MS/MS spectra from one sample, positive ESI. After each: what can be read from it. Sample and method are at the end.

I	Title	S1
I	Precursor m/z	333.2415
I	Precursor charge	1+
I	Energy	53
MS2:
91.0545 100% C7H7+
79.0544 36% C6H7+
105.0702 33% C8H9+
95.0495 29% C6H7O+
67.0546 26% C5H7+
117.0701 20% C9H9+
55.0547 20% C4H7+
128.0627 20% C10H8+•
115.0547 19% C9H7+
53.0390 13% C4H5+
129.0702 13% C10H9+
59.0495 13%
119.0860 13% C9H11+
81.0701 12% C6H9+
55.0182 12% C3H3O+
57.0703 12%
93.0702 12% C7H9+
131.0860 12% C10H11+
91.9507 12%
333.2443 12% precursor
141.0706 11% C11H9+
65.0388 11% C5H5+
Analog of Corticosterone (CC12CCC(=O)C=C1CCC1C2C(O)CC2(C)C(C(=O)CO)CCC12); mass difference -13.9793, +H2 -O. Ion C21H33O3+, neutral C21H32O3. Reads as a carbonyl reduced to CH2. The formula is firmer than the structure. tR 0.9 min.

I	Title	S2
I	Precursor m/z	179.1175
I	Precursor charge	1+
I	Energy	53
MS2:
137.1078 100% C8H13N2+ (C2H2O lost)
120.0812 63% C8H10N+ (C2H5NO lost)
161.1078 55% C10H13N2+ (H2O lost)
93.0702 43% C7H9+ (C3H6N2O lost)
91.0545 23% C7H7+ (C3H8N2O lost)
95.0494 20% C6H7O+ (C4H8N2 lost)
122.0842 17%
179.1184 11% precursor
103.0546 8% C8H7+ (C2H8N2O lost)
115.0546 7% C9H7+ (CH8N2O lost)
53.0391 6% C4H5+
105.0451 6% C6H5N2+ (C4H10O lost)
121.0763 5% C7H9N2+ (C3H6O lost)
141.0706 4%
118.0653 4%
136.1000 4%
105.0576 3%
80.0495 3%
65.0390 3%
142.0784 3%
94.0655 2%
135.0923 2%
The ion is C10H15N2O+. Class: Benzene and substituted derivatives. Estimated probability 1.00. tR 1.1 min.

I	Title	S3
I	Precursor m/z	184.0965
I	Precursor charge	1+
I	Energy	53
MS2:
81.0701 100% C6H9+
109.0652 85% C7H9O+ (C2H5NO2 lost)
79.0545 66% C6H7+
53.0392 20% C4H5+
106.0771 12% C8H10+•
91.9527 12%
84.1086 12%
The ion is C9H14NO3+. Class: Carboxylic acids and derivatives. Estimated probability 1.00. tR 1.5 min.

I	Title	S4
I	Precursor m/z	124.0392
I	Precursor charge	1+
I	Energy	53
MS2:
124.0397 100% precursor
80.0497 43% C5H6N+ (CO2 lost)
96.0446 34% C5H6NO+ (CO lost)
53.0391 9% C4H5+ (C2HNO2 lost)
78.0341 4% C5H4N+ (CH2O2 lost)
81.0530 3%
68.0497 3% C4H6N+ (C2O2 lost)
79.0418 1%
97.0484 1%
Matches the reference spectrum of nicotinic acid. Formula C6H5NO2, ion [M+H]+, structure c1ncccc1C(=O)O. Alternative with the same formula: Isonicotinic acid (O=C(O)c1ccncc1). tR 1.5 min.

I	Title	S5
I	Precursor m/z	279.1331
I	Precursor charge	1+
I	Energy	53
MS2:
82.0654 100% C5H8N+
84.0811 83% C5H10N+
67.0546 71% C5H7+
94.0654 66% C6H8N+
148.1125 55% C10H14N+
175.1237 38% C11H15N2+
80.0497 35% C5H6N+
122.0604 35% C7H8NO+
120.0812 33% C8H10N+
146.0970 31% C10H12N+
55.0548 29% C4H7+
279.1346 27% precursor
237.1239 25% C12H17N2O3+ (C2H2O lost)
65.0389 25% C5H5+
134.0966 24% C9H12N+
56.0500 23% C3H6N+
53.0391 23% C4H5+
132.0810 21% C9H10N+
74.0240 20% C2H4NO2+
110.0604 17% C6H8NO+
67.0420 17%
91.0547 16% C7H7+
The ion is C14H19N2O4+. This ion alone may not settle the call. Estimated probability 0.93. tR 1.6 min.

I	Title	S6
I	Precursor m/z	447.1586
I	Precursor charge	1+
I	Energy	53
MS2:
125.0157 100% C7H6Cl+
224.0838 20% C12H15ClNO+
179.0630 12% C11H12Cl+
89.0389 10% C7H5+
207.0583 8% C12H12ClO+
115.0544 8% C9H7+
129.0703 7% C10H9+
128.0622 7%
116.0622 7%
189.0465 5% C12H10Cl+
153.0701 5% C12H9+
98.9997 5% C5H4Cl+
251.7145 4%
99.0626 3%
71.9576 3%
The ion is C24H29Cl2N2O2+. Estimated probability 0.96. tR 2.2 min.
Candidates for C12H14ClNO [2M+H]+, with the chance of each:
- Norketamine, NC1(c2ccccc2Cl)CCCCC1=O (0.30)
- none of these (0.70)

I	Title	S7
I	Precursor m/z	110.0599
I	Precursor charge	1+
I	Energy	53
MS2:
110.0604 100% precursor
65.0390 92% C5H5+ (CH3NO lost)
92.0498 65% C6H6N+ (H2O lost)
91.9531 6%
The ion is C6H8NO+. Estimated probability 1.00. tR 2.5 min.

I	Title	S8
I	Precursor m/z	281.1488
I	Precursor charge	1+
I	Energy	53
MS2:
148.1127 100% C10H14N+
84.0809 43% C5H10N+
253.1562 29% C13H21N2O3+ (CO lost)
67.0546 21% C5H7+
82.0656 16% C5H8N+
132.0811 14% C9H10N+
175.1233 13% C11H15N2+
94.0650 12% C6H8N+
91.0544 12% C7H7+
75.9760 12%
56.0500 10% C3H6N+
Ion C14H21N2O4+; neutral C14H20N2O4, RDBE 6; structure open. tR 2.5 min.

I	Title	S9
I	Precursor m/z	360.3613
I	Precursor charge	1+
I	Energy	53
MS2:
91.0545 100% C7H7+
360.3631 26% precursor
58.0656 23% C3H8N+
65.0389 12% C5H5+
268.3013 6% C18H38N+ (C7H8 lost)
[M]+ of C25H46N: Cetalkonium, CCCCCCCCCCCCCCCC[N+](C)(C)Cc1ccccc1, or an isomer much like it. Class: Benzene and substituted derivatives. Estimated probability 0.96. tR 3.1 min.
Candidates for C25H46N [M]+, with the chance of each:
- Cetalkonium, CCCCCCCCCCCCCCCC[N+](C)(C)Cc1ccccc1 (0.96)
- none of these (0.04)

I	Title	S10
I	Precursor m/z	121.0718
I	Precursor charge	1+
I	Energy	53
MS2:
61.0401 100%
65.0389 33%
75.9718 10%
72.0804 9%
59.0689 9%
The ion is C2H9N4O2+. Estimated probability 1.00. tR 3.5 min.

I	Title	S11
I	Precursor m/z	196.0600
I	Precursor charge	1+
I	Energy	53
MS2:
121.0288 100% C7H5O2+ (C2H5NO2 lost)
65.0390 41% C5H5+
72.9374 31%
121.0397 14%
111.0446 13% C6H7O2+ (C3H3NO2 lost)
113.9633 9%
131.9748 7%
90.9480 6%
178.1222 5%
The ion is C9H10NO4+. Estimated probability 1.00. tR 3.6 min.

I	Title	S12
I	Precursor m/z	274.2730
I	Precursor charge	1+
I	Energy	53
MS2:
274.2745 100% precursor
70.0655 29% C4H8N+
88.0759 21% C4H10NO+
58.0656 16% C3H8N+
57.0703 15% C4H9+
106.0868 10% C4H12NO2+
245.3069 5%
The ion is C16H36NO2+. Estimated probability 0.99. tR 4.3 min.
Candidates, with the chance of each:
- Lauryldiethanolamine, CCCCCCCCCCCCN(CCO)CCO as [M+H]+ (0.32)
- 2-[2-ethyldecyl(2-hydroxyethyl)amino]ethanol, CCCCCCCCC(CC)CN(CCO)CCO as [M+H]+ (0.05)
- Palmitic acid, CCCCCCCCCCCCCCCC(=O)O as [M+NH4]+ (0.04)
- none of these (0.59)

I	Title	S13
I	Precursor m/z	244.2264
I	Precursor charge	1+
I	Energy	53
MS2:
183.1753 100% C12H23O+ (C2H7NO lost)
58.0657 84% C3H8N+
57.0704 59% C4H9+
244.2251 46% precursor
91.9516 28%
148.8717 25%
85.0926 25%
71.0859 24% C5H11+
The ion is C14H30NO2+. Estimated probability 1.00. tR 4.5 min.

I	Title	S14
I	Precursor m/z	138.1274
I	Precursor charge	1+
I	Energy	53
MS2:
138.1282 100% precursor
121.1016 40% C9H13+ (NH3 lost)
79.0545 14% C6H7+ (C3H9N lost)
82.0653 12% C5H8N+ (C4H8 lost)
97.1265 11%
95.0497 11%
81.0702 10% C6H9+ (C3H7N lost)
106.9020 10%
109.9999 10%
95.0368 8%
60.0198 8%
The ion is C9H16N+. Estimated probability 0.94. tR 4.6 min.
Candidates, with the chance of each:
- tricyclo[3.3.1.03,7]nonan-3-amine, NC12CC3CC(CC1C3)C2 as [M+H]+ (0.09)
- 5-methylcycloocta-2,6-dien-1-amine, CC1C=CCC(N)C=CC1 as [M+H]+ (0.07)
- NC1CC2CCCC2(CO)C1 as [M+H-H2O]+ (0.04)
- none of these (0.80)

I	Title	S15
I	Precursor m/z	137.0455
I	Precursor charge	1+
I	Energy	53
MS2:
137.0461 100% precursor
110.0353 29% C4H4N3O+ (HCN lost)
122.0842 22%
119.0356 18% C5H3N4+ (H2O lost)
55.0297 16% C2H3N2+ (C3H2N2O lost)
94.0403 15% C4H4N3+ (HNCO lost)
71.9129 9%
130.0345 9%
50.9220 8%
75.9350 8%
Likely formula C5H4N4O ([M+H]+, ion C5H5N4O+). Estimated probability 0.95. tR 4.8 min.
Candidates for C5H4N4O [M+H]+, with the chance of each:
- Hypoxanthine, Oc1ncnc2nc[nH]c12 (0.47)
- Allopurinol, Oc1ncnc2n[nH]cc12 (0.11)
- 9-hydroxypurine, On1cnc2cncnc21 (0.08)
- none of these (0.34)

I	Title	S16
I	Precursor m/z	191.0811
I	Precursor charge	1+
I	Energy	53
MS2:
191.0821 100% precursor
79.0545 57% C6H7+
106.0655 34% C7H8N+ (C3H3NO2 lost)
145.0765 33% C9H9N2+ (CH2O2 lost)
147.0918 26% C9H11N2+ (CO2 lost)
95.0492 25% C6H7O+ (C4H4N2O lost)
91.9483 17%
105.0574 17% C7H7N+•
94.0654 17% C6H8N+ (C4H3NO2 lost)
Likely formula C10H10N2O2 ([M+H]+, ion C10H11N2O2+). Estimated probability 0.75. tR 4.8 min.

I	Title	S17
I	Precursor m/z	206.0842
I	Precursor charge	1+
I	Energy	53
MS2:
59.0494 100% C3H7O+
58.9954 89% C2H3S+
148.0429 76% C5H10NO2S+ (C3H6O lost)
86.0060 66% C3H4NS+
108.9837 31%
132.0121 31% C4H6NO2S+ (C4H10O lost)
53.0649 30%
56.0158 28%
60.9845 25%
Tentative composition C8H16NO3S+. Estimated probability 0.87. tR 5.5 min.

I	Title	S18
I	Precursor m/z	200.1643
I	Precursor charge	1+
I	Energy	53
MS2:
200.1656 100% precursor
58.0656 98% C3H8N+
84.0811 57% C5H10N+
121.1014 45% C9H13+ (C2H9NO2 lost)
91.9508 33%
97.0648 31% C6H9O+
101.0601 27% C5H9O2+ (C6H13N lost)
Tentative composition C11H22NO2+. Estimated probability 0.86. tR 5.6 min.

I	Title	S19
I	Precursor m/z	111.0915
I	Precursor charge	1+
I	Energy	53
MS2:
111.0920 100% precursor
70.0655 22% C4H8N+ (C2H3N lost)
96.0685 14%
82.0532 5%
95.0613 4% C5H7N2+ (CH4 lost)
81.9151 4%
The ion is C6H11N2+. Estimated probability 1.00. tR 5.6 min.

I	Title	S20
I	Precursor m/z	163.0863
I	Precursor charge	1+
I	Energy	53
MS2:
146.0606 100% C9H8NO+ (NH3 lost)
91.0545 41% C7H7+ (C2H4N2O lost)
163.0867 30% precursor
118.0655 18% C8H8N+ (CH3NO lost)
145.0481 18%
90.0423 15%
95.0494 12% C6H7O+ (C3H4N2 lost)
116.0497 12% C8H6N+ (CH5NO lost)
117.0584 10% C8H7N+•
103.0546 10% C8H7+ (CH4N2O lost)
120.0808 9% C8H10N+ (HNCO lost)
64.8923 7%
132.0922 7%
55.9374 6%
67.9165 6%
54.0540 5%
76.9353 5%
59.9743 5%
The ion is C9H11N2O+. Estimated probability 1.00. tR 5.6 min.

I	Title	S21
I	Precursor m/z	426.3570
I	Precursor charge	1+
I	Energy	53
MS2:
85.0286 100% C4H5O2+
60.0812 13% C3H10N+
57.0340 11% C3H5O+
84.0810 6% C5H10N+
57.0704 4% C4H9+
86.0320 3%
67.0546 3%
The ion is C25H48NO4+. Class: Fatty Acyls. Estimated probability 1.00. tR 5.7 min.

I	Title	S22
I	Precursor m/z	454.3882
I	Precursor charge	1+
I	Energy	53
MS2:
85.0286 100% C4H5O2+
454.3906 32% precursor
60.0812 12% C3H10N+
57.0339 11% C3H5O+
55.0547 8% C4H7+
91.9515 7%
69.0701 6% C5H9+
236.7630 6%
427.3798 6% C26H51O4+ (HCN lost)
184.2106 5%
87.0345 4%
85.9874 4%
The ion is C27H52NO4+. Class: Fatty Acyls. Estimated probability 1.00. tR 5.7 min.

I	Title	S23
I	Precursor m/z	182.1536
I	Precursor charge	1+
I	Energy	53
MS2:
182.1548 100% precursor
58.0654 93% C3H8N+
83.0495 74% C5H7O+ (C6H13N lost)
166.9861 32%
The ion is C11H20NO+. Estimated probability 0.99. tR 5.7 min.
Candidates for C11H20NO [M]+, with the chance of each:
- CC(C)=CC(=O)C1CCC[N+]1(C)C (in silico) (0.10)
- none of these (0.90)

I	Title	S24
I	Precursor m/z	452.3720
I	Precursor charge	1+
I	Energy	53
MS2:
85.0287 100% C4H5O2+
452.3756 57% precursor
60.0813 18% C3H10N+
57.0340 17% C3H5O+
91.9482 15%
91.9534 9%
67.0546 9% C5H7+
55.0546 8% C4H7+
422.1238 7%
84.0809 6% C5H10N+
90.0829 6%
The ion is C27H50NO4+. Class: Fatty Acyls. Estimated probability 1.00. tR 5.7 min.

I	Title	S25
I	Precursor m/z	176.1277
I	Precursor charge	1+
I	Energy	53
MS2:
117.0551 100% C5H9O3+ (C3H9N lost)
176.1285 69% precursor
85.0287 52% C4H5O2+ (C4H13NO lost)
141.0706 23%
57.0340 20% C3H5O+
58.0655 14% C3H8N+
60.0811 12% C3H10N+
91.9500 8%
102.0915 8% C5H12NO+ (C3H6O2 lost)
68.0568 7%
51.0190 7%
The ion is C8H18NO3+. Estimated probability 1.00. tR 6.3 min.

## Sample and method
Source: Rattus norvegicus
Acquired on: Thermo Q Exactive Orbitrap
Preparation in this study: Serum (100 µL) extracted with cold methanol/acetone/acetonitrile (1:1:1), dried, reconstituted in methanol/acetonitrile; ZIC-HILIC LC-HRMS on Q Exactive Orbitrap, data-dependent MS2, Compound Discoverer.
Sample: material: serum; health: chronic social isolation (depression model); time: 3 weeks treatment; treatment: vehicle (saline); group: Chronic social isolation
Study: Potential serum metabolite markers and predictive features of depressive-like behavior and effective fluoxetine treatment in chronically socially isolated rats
